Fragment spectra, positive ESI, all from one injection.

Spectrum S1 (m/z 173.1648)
MAJOR [over 25%]: 86.0965 [C5H12N+ (C4H9NO lost)],114.0910 [C6H12NO+ (C3H9N lost)]
MODERATE [5 to 25%]: 71.0500 [C4H7O+ (C5H14N2 lost)],72.0810 [C4H10N+ (C5H11NO lost)],156.1383 [C9H18NO+ (NH3 lost)]
MINOR [up to 5%]: 87.0981,88.0759,90.9045,107.0581,109.0640,155.0368,173.1612
Annotation: C9H21N2O+; most likely C9H20N2O as [M+H]+. No structure assigned. Elutes at 0.5 min.

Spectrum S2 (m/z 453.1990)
MAJOR [over 25%]: 116.0700 [C5H10NO2+],209.0916,227.1020 [C10H15N2O4+]
MODERATE [5 to 25%]: 84.0444 [C4H6NO+],181.0971 [C9H13N2O2+],228.1059
MINOR [up to 5%]: 70.0649,117.0737,182.0992,210.0958,226.1203,229.1141
Annotation: The ion is C20H29N4O8+. Elutes at 0.6 min.

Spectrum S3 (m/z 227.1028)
MAJOR [over 25%]: 70.0648 [C4H8N+ pyrrolinium (proline/pyrrolidine immonium)],84.0443 [C4H6NO+ (piece *C1CCC(=O)N1)],116.0704 [C5H10NO2+ (C5H5NO2 lost)],181.0970 [C9H13N2O2+ (CH2O2 lost)]
MODERATE [5 to 25%]: 125.0715 [C6H9N2O+ (C4H6O3 lost)],153.1030 [C8H13N2O+ (C2H2O3 lost)],209.0921
MINOR [up to 5%]: 71.0680,84.0813 [C5H10N+ (C5H5NO4 lost)],85.0471,98.0597 [C5H8NO+ (C5H7NO3 lost)],117.0737,123.0823,182.1004,227.1010 [precursor]
Annotation: Putatively PyroGlu-Pro (C10H14N2O4, [M+H]+): O=C1CCC(C(=O)N2CCCC2C(=O)O)N1. Class: Organic acids and derivatives / Carboxylic acids and derivatives. Elutes at 0.6 min.

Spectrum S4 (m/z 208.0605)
MAJOR [over 25%]: 144.0446 [C9H6NO+ (CH2O2 + H2O lost)],162.0550 [C9H8NO2+ (CH2O2 lost)]
MODERATE [5 to 25%]: 116.0483,128.0495 [C9H6N+ (CH4O4 lost)],134.0600 [C8H8NO+ (C2H2O3 lost)],145.0477,146.0588,148.0390 [C8H6NO2+ (C2H4O2 lost)],163.0572
MINOR [up to 5%]: 106.0647,107.0508,117.0539,132.0433
Annotation: C10H10NO4+; most likely C10H9NO4 as [M+H]+. No structure assigned. Likely class: Indoles and derivatives. Elutes at 0.8 min.
Possible structures for C10H9NO4 [M+H]+ (probability): 2-(7-hydroxy-2-oxo-1,3-dihydroindol-3-yl)acetic acid, O=C(O)CC1C(=O)Nc2c(O)cccc21 (14%) | 2-(6-hydroxy-2-oxo-1,3-dihydroindol-3-yl)acetic acid, O=C(O)CC1C(=O)Nc2cc(O)ccc21 (5%) | 2-(5-hydroxy-2-oxo-1,3-dihydroindol-3-yl)acetic acid, O=C(O)CC1C(=O)Nc2ccc(O)cc21 (in silico) (3%) | none of these (78%)

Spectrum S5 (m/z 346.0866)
MAJOR [over 25%]: 135.0553 [C7H7N2O+],212.0373 [C9H10NO3S+ (C7H6N2O lost)],313.1071
MODERATE [5 to 25%]: 107.0724,122.0600 [C7H8NO+],150.0542 [C8H8NO2+ (C8H8N2O2S lost)],151.0595,163.0657,166.0201,180.0096,180.0643,181.0732 [C9H11NO3+•],198.0235,198.0591 [C9H12NO2S+ (C7H4N2O2 lost)],213.0394,314.1133,346.0856 [precursor]
MINOR [up to 5%]: 136.0549
Annotation: C16H16N3O4S+; most likely C16H15N3O4S as [M+H]+. No structure assigned. Likely class: Benzimidazoles. Elutes at 2.8 min.
Possible structures for C16H15N3O4S [M+H]+ (probability): COc1c(C(=O)O)cnc(CSc2nc3ccc(O)cc3[nH]2)c1C (in silico) (19%) | none of these (81%)

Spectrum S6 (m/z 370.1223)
MAJOR [over 25%]: 226.0321 [C13H8NOS+ (C6H12N2O2 lost)],269.0741 [C15H13N2OS+ (C4H7NO2 lost)],370.1220 [precursor]
MODERATE [5 to 25%]: 198.0371 [C12H8NS+ (C7H12N2O3 lost)],208.0992,227.0354,236.0949 [C15H12N2O+•],237.1020 [C15H13N2O+ (C4H7NO2S lost)],270.0768,295.0905 [C17H15N2OS+ (C2H5NO2 lost)]
MINOR [up to 5%]: 171.0261,199.0210,208.0222,228.0305,236.0280,263.1167,271.0744,296.0939
Annotation: C19H20N3O3S+; most likely C19H19N3O3S as [M+H]+. No structure assigned. Likely class: Benzothiazepines. Elutes at 3.0 min.
Possible structures for C19H19N3O3S [M+H]+ (probability): O=C(O)CN1CCN(C2=Nc3ccc(O)cc3Sc3ccccc32)CC1 (in silico) (20%) | none of these (80%)

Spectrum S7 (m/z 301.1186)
MAJOR [over 25%]: 200.0705 [C12H10NO2+ (C4H7NO2 lost)],217.0973 [C12H13N2O2+ (C4H4O2 lost)],241.0973 [C14H13N2O2+ (C2H4O2 lost)],259.1082 [C14H15N2O3+ (C2H2O lost)]
MODERATE [5 to 25%]: 108.0452 [C6H6NO+ (C10H11NO3 lost)],155.0469,172.0760 [C11H10NO+ (C5H7NO3 lost)],182.0601 [C12H8NO+ (C4H9NO3 lost)],183.0460,199.0862 [C12H11N2O+ (C4H6O3 lost)],201.0745,218.1008,224.0700 [C14H10NO2+ (C2H7NO2 lost)],231.1126 [C13H15N2O2+ (C3H2O2 lost)],242.0846,260.1114,283.1073 [C16H15N2O3+ (H2O lost)]
MINOR [up to 5%]: 171.0915 [C11H11N2+ (C5H6O4 lost)]
Annotation: C16H17N2O4+; most likely C16H16N2O4 as [M+H]+. No structure assigned. Elutes at 3.0 min.
Possible structures for C16H16N2O4 [M+H]+ (probability): CC(=O)Nc1ccc(O)c(-c2cc(NC(C)=O)ccc2O)c1 (50%) | CC(=O)Nc1cc(-c2ccc(O)c(NC(C)=O)c2)ccc1O (10%) | CC(=O)c1ccc(O)c(-c2cc(C(C)=O)c(N)c(N)c2O)c1 (4%) | none of these (36%)

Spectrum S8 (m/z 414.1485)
MAJOR [over 25%]: 269.0745 [C15H13N2OS+ (C6H11NO3 lost)]
MODERATE [5 to 25%]: 172.0968 [C8H14NO3+],226.0323 [C13H8NOS+ (C8H16N2O3 lost)],236.0944 [C9H18NO4S+ (C12H6N2 lost)],237.1019 [C15H13N2O+ (C6H11NO3S lost)],270.0776,295.0902 [C17H15N2OS+ (C4H9NO3 lost)],414.1481 [precursor]
MINOR [up to 5%]: 208.1001,227.0354,263.1176,271.0724 [C14H11N2O4+ (C7H13NS lost)],296.0928
Annotation: C21H24N3O4S+; most likely C21H23N3O4S as [M+H]+. No structure assigned. Likely class: Benzothiazepines. Elutes at 3.2 min.
Possible structures for C21H23N3O4S [M+H]+ (probability): O=C(O)COCCN1CCN(C2=Nc3ccc(O)cc3Sc3ccccc32)CC1 (in silico) (17%) | none of these (83%)

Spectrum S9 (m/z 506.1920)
MAJOR [over 25%]: 119.0724 [C8H9N+•],136.0752 [C8H10NO+],254.1180 [C16H16NO2+],269.1293 [C16H17N2O2+],298.1078 [C17H16NO4+],315.1344 [C17H19N2O4+ (C10H9NO3 lost)]
MODERATE [5 to 25%]: 146.0602 [C9H8NO+],176.0703 [C10H10NO2+],252.1008 [C16H14NO2+],256.0941,270.1301,280.0958 [C17H14NO3+],286.1062 [C16H16NO4+],316.1370,433.1761 [C25H25N2O5+ (C2H3NO2 lost)],461.1719 [C26H25N2O6+ (CH3NO lost)],478.1950 [C26H28N3O6+ (CO lost)],479.1995
Annotation: C27H28N3O7+; most likely C27H27N3O7 as [M+H]+. No structure assigned. Likely class: Carboxylic acids and derivatives. Elutes at 3.3 min.
Possible structures for C27H27N3O7 [M+H]+ (probability): NC1Cc2ccc(O)c(c2)Oc2ccc(cc2)CC(C(=O)O)NC(=O)C(Cc2ccc(O)cc2)NC1=O (in silico) (14%) | NC1Cc2ccc(cc2)Oc2cc(ccc2O)CC(C(=O)O)N=C(O)C(Cc2ccc(O)cc2)N=C1O (in silico) (3%) | none of these (83%)

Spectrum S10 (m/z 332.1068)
MAJOR [over 25%]: 149.0705 [C8H9N2O+ (C8H9NO2S lost)],166.0319 [C8H8NOS+ (C8H10N2O2 lost)],180.0347 [C8H8N2OS+•],181.0424 [C8H9N2OS+ (C8H9NO2 lost)],314.0964 [C16H16N3O2S+ (H2O lost)]
MODERATE [5 to 25%]: 123.0793,124.0752 [C7H10NO+],134.0613,135.0683 [C8H9NO+•],136.0733,165.0102,179.0271 [C8H7N2OS+ (C8H11NO2 lost)],182.0323,280.1057,281.1140,315.0991
MINOR [up to 5%]: 184.0432 [C8H10NO2S+ (C8H8N2O lost)],314.0595
Annotation: C16H18N3O3S+; most likely C16H17N3O3S as [M+H]+. No structure assigned. Likely class: Benzimidazoles. Elutes at 3.3 min.
Possible structures for C16H17N3O3S [M+H]+ (probability): COc1ccc2nc(SCc3[nH]cc(C)c(=O)c3CO)[nH]c2c1 (in silico) (16%) | COc1ccc2nc(S(=O)Cc3[nH]cc(C)c(=O)c3C)[nH]c2c1 (5%) | none of these (79%)

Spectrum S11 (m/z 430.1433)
MAJOR [over 25%]: 237.1024 [C15H13N2O+ (C6H11NO4S lost)]
MODERATE [5 to 25%]: 172.0961 [C8H14NO3+],238.1054,263.1181 [C17H15N2O+ (C4H9NO4S lost)],285.0695 [C15H13N2O2S+ (C6H11NO3 lost)],382.1765 [C21H24N3O4+ (OS lost)],430.1435 [precursor]
MINOR [up to 5%]: 264.1208,383.1793
Annotation: C21H24N3O5S+; most likely C21H23N3O5S as [M+H]+. No structure assigned. Likely class: Benzothiazepines. Elutes at 3.4 min.
Possible structures for C21H23N3O5S [M+H]+ (probability): O=C(O)COCCN1CCN(C2=Nc3ccc(O)cc3S(=O)c3ccccc32)CC1 (in silico) (20%) | none of these (80%)

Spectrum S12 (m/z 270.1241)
MAJOR [over 25%]: 136.0751 [C8H10NO+ (C7H6N2O lost)],270.1232 [precursor]
MODERATE [5 to 25%]: 135.0549 [C7H7N2O+ (C8H9NO lost)],137.0811,147.0554 [C8H7N2O+ (C7H9NO lost)],187.0868 [C11H11N2O+ (C4H5NO lost)]
MINOR [up to 5%]: 108.0801 [C7H10N+ (C8H6N2O2 lost)],123.0715,124.0761 [C7H10NO+ (C8H6N2O lost)],148.0613,154.0858 [C8H12NO2+ (C7H4N2 lost)],163.0668,175.0523,175.0879,176.0430,242.1272,254.0924 [C14H12N3O2+ (CH4 lost)],255.1008 [C14H13N3O2+•]
Annotation: C15H16N3O2+; most likely C15H15N3O2 as [M+H]+. No structure assigned. Likely class: Benzimidazoles. Elutes at 3.5 min.
Possible structures for C15H15N3O2 [M+H]+ (probability): Cc1c[nH]c(Cc2nc3ccc(O)cc3[nH]2)c(C)c1=O (in silico) (19%) | none of these (81%)

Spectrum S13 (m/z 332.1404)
MAJOR [over 25%]: 181.0429,204.0699 [C11H9FN2O+•],245.1084 [C14H14FN2O+ (C3H5NO2 lost)],288.1506 [C16H19FN3O+ (CO2 lost)],314.1301 [C17H17FN3O2+ (H2O lost)],330.0918,332.1410 [precursor]
MODERATE [5 to 25%]: 108.0442 [C6H6NO+],179.0275,189.0472,191.0616 [C10H8FN2O+ (C7H11NO2 lost)],203.0618 [C11H8FN2O+ (C6H11NO2 lost)],205.0760 [C14H9N2+ (C3H10FNO3 lost)],231.0578,231.0928 [C13H12FN2O+ (C4H7NO2 lost)],246.1115,268.1443,289.1534
Annotation: C17H19FN3O3+; most likely C17H18FN3O3 as [M+H]+. No structure assigned. Likely class: Quinolines and derivatives. Elutes at 3.6 min.

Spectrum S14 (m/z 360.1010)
MAJOR [over 25%]: 140.0160,149.0708 [C8H9N2O+],212.0377 [C9H10NO3S+ (C8H8N2O lost)],327.1215 [C17H17N3O4+•],360.1015 [precursor]
MODERATE [5 to 25%]: 122.0594 [C7H8NO+],134.0473,135.0678,150.0552 [C8H8NO2+],163.0632,165.0552,180.0117,180.0351 [C8H8N2OS+•],180.0659 [C9H10NO3+ (C8H8N2OS lost)],181.0414,181.0730 [C9H11NO3+•],198.0228,213.0410
Annotation: Formula C17H17N3O4S, ion [M+H]+. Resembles Omeprazole sulfide 5-carboxylic acid (COc1ccc2[nH]c(SCc3ncc(C(=O)O)c(OC)c3C)nc2c1) but not peak for peak; possibly an isomer. Elutes at 3.6 min.

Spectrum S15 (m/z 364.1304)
MAJOR [over 25%]: 217.0411 [C11H6FN2O2+ (C6H13NO3 lost)],257.0721 [C14H10FN2O2+ (C3H9NO3 lost)],346.1199 [C17H17FN3O4+ (H2O lost)],364.1302 [precursor]
MODERATE [5 to 25%]: 189.0824 [C11H10FN2+ (C6H9NO5 lost)],196.1697,218.0441,258.0751,275.0830 [C14H12FN2O3+ (C3H7NO2 lost)],347.1229,362.2319
MINOR [up to 5%]: 229.0776,235.0520,348.1267
Annotation: C17H19FN3O5+; most likely C17H18FN3O5 as [M+H]+. No structure assigned. Elutes at 3.7 min.

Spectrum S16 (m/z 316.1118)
MAJOR [over 25%]: 136.0756 [C8H10NO+ (piece *Cc1[nH]cc(C)c(=O)c1C)],137.0830 [C8H11NO+•],149.0707 [C8H9N2O+ (piece *c1nc2cc(OC)ccc2[nH]1)],168.0477 [C8H10NOS+ (piece *SCc1[nH]cc(C)c(=O)c1C)]
MODERATE [5 to 25%]: 108.0810 [C7H10N+],134.0473,154.0860,169.0508,170.0437,268.1066,283.1317 [C16H17N3O2+•],316.1110 [precursor]
MINOR [up to 5%]: 138.0867,150.0738,181.0424 [C8H9N2OS+ (piece *Sc1nc2cc(OC)ccc2[nH]1)],217.0406,257.0724,282.1238 [C16H16N3O2+ (H2S lost)]
Annotation: Level 2: Omeprazole 4-desmethylthioether | C16H17N3O2S | [M+H]+ | COc1ccc2[nH]c(SCc3[nH]cc(C)c(=O)c3C)nc2c1. (Benzimidazoles). Elutes at 3.7 min.

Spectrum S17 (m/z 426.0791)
MAJOR [over 25%]: 161.0706 [C9H9N2O+],179.0273 [C8H7N2OS+],295.1314,328.1118 [C17H18N3O2S+ (H2O4S lost)]
MODERATE [5 to 25%]: 149.0737 [C5H13N2OS+],150.0914 [C9H12NO+],165.0232,166.0881,180.0466,198.0573 [C9H12NO2S+],267.1228 [C14H19O5+ (C3HN3OS2 lost)],280.1082 [C16H14N3O2+ (CH6O4S2 lost)],294.1254,296.1395,302.0919,329.1166,330.1131,346.1194
Annotation: C17H20N3O6S2+; most likely C17H19N3O6S2 as [M+H]+. No structure assigned. Likely class: Benzimidazoles. Elutes at 3.8 min.

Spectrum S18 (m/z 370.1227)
MAJOR [over 25%]: 221.1076 [C15H13N2+ (C4H7NO3S lost)]
MODERATE [5 to 25%]: 222.1111,247.1228 [C17H15N2+ (C2H5NO3S lost)],322.1552 [C19H20N3O2+ (OS lost)],370.1227 [precursor]
MINOR [up to 5%]: 195.0923,198.0373,228.0496,269.0733,323.1564
Annotation: C19H20N3O3S+; most likely C19H19N3O3S as [M+H]+. No structure assigned. Likely class: Benzothiazepines. Elutes at 4.0 min.
Possible structures for C19H19N3O3S [M+H]+ (probability): O=C(O)CN1CCN(C2=Nc3ccccc3S(=O)c3ccccc32)CC1 (in silico) (22%) | none of these (78%)

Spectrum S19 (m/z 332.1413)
MAJOR [over 25%]: 231.0570 [C12H8FN2O2+ (C5H11NO lost)],314.1302 [C17H17FN3O2+ (H2O lost)],332.1407 [precursor]
MODERATE [5 to 25%]: 217.0406 [C11H6FN2O2+ (C6H13NO lost)],230.0503,232.0591,315.1357,316.1099 [C16H15FN3O3+ (CH4 lost)],317.1138
MINOR [up to 5%]: 137.0703,180.1033,245.0743,245.1083,249.0663,273.0873,288.1499,294.1238,312.1375
Annotation: C17H19FN3O3+; most likely C17H18FN3O3 as [M+H]+. No structure assigned. Likely class: Quinolines and derivatives. Elutes at 4.0 min.

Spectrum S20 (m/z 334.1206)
MAJOR [over 25%]: 217.0413 [C11H6FN2O2+ (C5H11NO2 lost)],316.1098 [C16H15FN3O3+ (H2O lost)],334.1203 [precursor]
MODERATE [5 to 25%]: 230.0494 [C12H7FN2O2+•],245.0721 [C13H10FN2O2+ (C3H7NO2 lost)],317.1131
MINOR [up to 5%]: 218.0441,229.0423,231.0543,314.1311,332.1412
Annotation: C16H17FN3O4+; most likely C16H16FN3O4 as [M+H]+. No structure assigned. Likely class: Quinolines and derivatives. Elutes at 4.1 min.
Possible structures for C16H16FN3O4 [M+H]+ (probability): O=CNCCNc1cc2c(cc1F)c(=O)c(C(=O)O)cn2C1CC1 (in silico) (17%) | CC1COc2c(N3CC(N)C3)c(F)cc3c(=O)c(C(=O)O)cn1c23 (8%) | none of these (75%)

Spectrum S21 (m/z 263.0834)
MAJOR [over 25%]: 204.0336 [C10H5FN2O2+•],245.0727 [C13H10FN2O2+ (H2O lost)],263.0834 [precursor]
MODERATE [5 to 25%]: 177.0829 [C10H10FN2+ (C3H2O3 lost)],205.0378,217.0779 [C12H10FN2O+ (CH2O2 lost)],246.0760
MINOR [up to 5%]: 149.0525,169.0768,176.0388,189.0826 [C11H10FN2+ (C2H2O3 lost)],203.0259,203.0615,222.0436
Annotation: C13H12FN2O3+; most likely C13H11FN2O3 as [M+H]+. No structure assigned. Likely class: Quinolines and derivatives. Elutes at 4.1 min.
Possible structures for C13H11FN2O3 [M+H]+ (probability): Nc1cc2c(cc1F)c(=O)c(C(=O)O)cn2C1CC1 (38%) | none of these (62%)

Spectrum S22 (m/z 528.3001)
MAJOR [over 25%]: 412.3224 [C24H46NO2S+ (C3O5 lost)],430.3323 [C27H44NO3+ (H2O4S lost)],510.2896 [C27H44NO6S+ (H2O lost)],511.2953
MODERATE [5 to 25%]: 128.0705 [C6H10NO2+],413.3254,431.3357,512.2913
MINOR [up to 5%]: 180.1026,255.2111,414.3260,432.3394
Annotation: C27H46NO7S+; most likely C27H45NO7S as [M+H]+. No structure assigned. Likely class: Steroids and steroid derivatives. Elutes at 4.1 min.

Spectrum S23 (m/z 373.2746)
MAJOR [over 25%]: 121.1031,133.1021 [C10H13+],145.1015 [C11H13+],159.1186,167.0800,173.1323 [C13H17+],213.1646 [C16H21+ (C8H16O3 lost)],337.2558,355.2627 [C24H35O2+ (H2O lost)],356.2687
MODERATE [5 to 25%]: 107.0854 [C8H11+],119.0859 [C9H11+],135.1173 [C10H15+],147.1161 [C11H15+],161.1308,171.1158 [C13H15+],199.1494,354.1427
Annotation: The ion is C24H37O3+. Likely class: Steroids and steroid derivatives. Elutes at 4.2 min.

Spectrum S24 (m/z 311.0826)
MAJOR [over 25%]: 108.0448 [C6H6NO+],156.0122 [C6H6NO2S+ (C6H9N3O2 lost)],156.0774 [C6H10N3O2+ (C6H5NO2S lost)]
MODERATE [5 to 25%]: 92.0498 [C6H6N+],154.0619 [C6H8N3O2+ (C6H7NO2S lost)],155.0694 [C8H11O3+ (C4H4N4OS lost)],157.0801,173.0592,218.0243,245.1050,311.0827 [precursor]
MINOR [up to 5%]: 109.0475,127.0507,141.0541,157.0146,230.0811
Annotation: The ion is C12H15N4O4S+. Likely class: Benzene and substituted derivatives. Elutes at 4.3 min.

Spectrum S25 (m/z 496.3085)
MAJOR [over 25%]: 380.3328 [C24H46NS+ (C3O5 lost)],398.3405 [C27H44NO+ (H2O4S lost)],399.3453,416.3503 [C27H46NO2+ (SO3 lost)],496.3068 [precursor]
MODERATE [5 to 25%]: 123.0410,161.1323 [C12H17+],180.1006,181.0843,251.0900,255.1188,255.2099 [C19H27+],267.1195 [C18H19S+],273.2251 [C16H33OS+],343.1598,353.1783 [C19H29O4S+ (C8H17NO lost)],381.3352,417.3519
Annotation: C27H46NO5S+; most likely C27H45NO5S as [M+H]+. No structure assigned. Likely class: Steroids and steroid derivatives. Elutes at 5.0 min.
Possible structures for C27H45NO5S [M+H]+ (probability): CC1CCC2(NC1)OC1CC3C4CCC5CC(OS(=O)(=O)O)CCC5(C)C4CCC3(C)C1C2C (in silico) (19%) | none of these (81%)

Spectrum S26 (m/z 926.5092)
MAJOR [over 25%]: 279.1231 [C15H19O5+],297.1335 [C15H21O6+],673.3727,691.3828,709.3898 [C33H59NO15+•]
MODERATE [5 to 25%]: 135.1167 [C10H15+],161.1317 [C12H17+],169.1021,261.1112,269.1385 [C14H21O5+],298.1357,321.1305,339.1429 [C17H23O7+],655.3593,656.3685,674.3785,692.3806,727.4019
Annotation: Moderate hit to Nystatin, C1=CC=CC(OC2OC(C)C(O)C(N)C2O)CC2OC(O)(CC(O)C(O)CCC(O)CC(O)CC(O)CC(=O)OC(C)C(C)C(O)C(C)C=CC=CCCC=CC=C1)CC(O)C2C(=O)O; C47H75NO17 as [M+H]+. The formula is firmer than the structure. Could also be Amphotericin A (CC1C=CC=CCCC=CC=CC=CC=CC(OC2OC(C)C(O)C(N)C2O)CC2OC(O)(CC(O)CC(O)C(O)CCC(O)CC(O)CC(=O)OC(C)C(C)C1O)CC(O)C2C(=O)O). Belongs to Organooxygen compounds. Elutes at 5.3 min.

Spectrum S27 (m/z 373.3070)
MAJOR [over 25%]: 115.0858 [C5H11N2O+],116.0707 [C5H10NO2+],133.0988
MODERATE [5 to 25%]: 70.0648 [C4H8N+],97.0649 [C6H9O+],107.0862 [C8H11+],109.0648 [C7H9O+],111.0803 [C7H11O+],113.0685,121.1018 [C9H13+],123.0800,158.0806 [C7H12NO3+],169.0865 [C9H13O3+],243.0563,319.2748 [C20H35N2O+ (3 H2O lost)],338.2715,356.1429,356.2790 [C20H38NO4+ (NH3 lost)]
Annotation: Best ion formula, uncertain: C20H41N2O4+. Likely class: Carboxylic acids and derivatives. Elutes at 6.0 min.

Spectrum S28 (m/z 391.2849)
MAJOR [over 25%]: 145.1008 [C11H13+],149.1332 [C11H17+],199.1483 [C15H19+ (C9H20O4 lost)],201.1638 [C15H21+ (C9H18O4 lost)],213.1636 [C16H21+ (C8H18O4 lost)],215.1803 [C16H23+ (C8H16O4 lost)],309.2586 [C23H33+ (CH6O4 lost)],310.2618,337.2524 [C24H33O+ (3 H2O lost)],355.2631 [C24H35O2+ (2 H2O lost)]
MODERATE [5 to 25%]: 119.0857 [C9H11+],135.1180,147.1174 [C11H15+],159.1170 [C12H15+],173.1329 [C13H17+],185.1327 [C14H17+],227.1808,356.2657
Annotation: Neutral formula C24H38O4 ([M+H]+); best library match 12-Ketolithocholic acid, SMILES CC(CCC(=O)O)C1CCC2C3CCC4CC(O)CCC4(C)C3CC(=O)C12C. (Lipids and lipid-like molecules > Steroids and steroid derivatives). Elutes at 6.2 min.

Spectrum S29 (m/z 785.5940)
MAJOR [over 25%]: 357.2801 [C24H37O2+]
MODERATE [5 to 25%]: 113.0582,123.0418,123.0805,137.0563,181.0851 [C10H13O3+],197.0787,209.0784,255.1196,339.2671 [C24H35O+],355.2671,358.2827,783.3934
MINOR [up to 5%]: 193.0839,251.1261,295.1501,323.1505,455.2368
Annotation: The ion is C48H81O8+. Elutes at 6.5 min.

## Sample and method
Source given for the study: Homo sapiens
Acquired on: maXis
Study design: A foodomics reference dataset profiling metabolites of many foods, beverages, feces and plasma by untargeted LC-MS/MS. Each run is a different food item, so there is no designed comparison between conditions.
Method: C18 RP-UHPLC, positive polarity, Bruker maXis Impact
Extract: ethanol
Project: CIAO C18-LC-MS/MS Positive Polarity
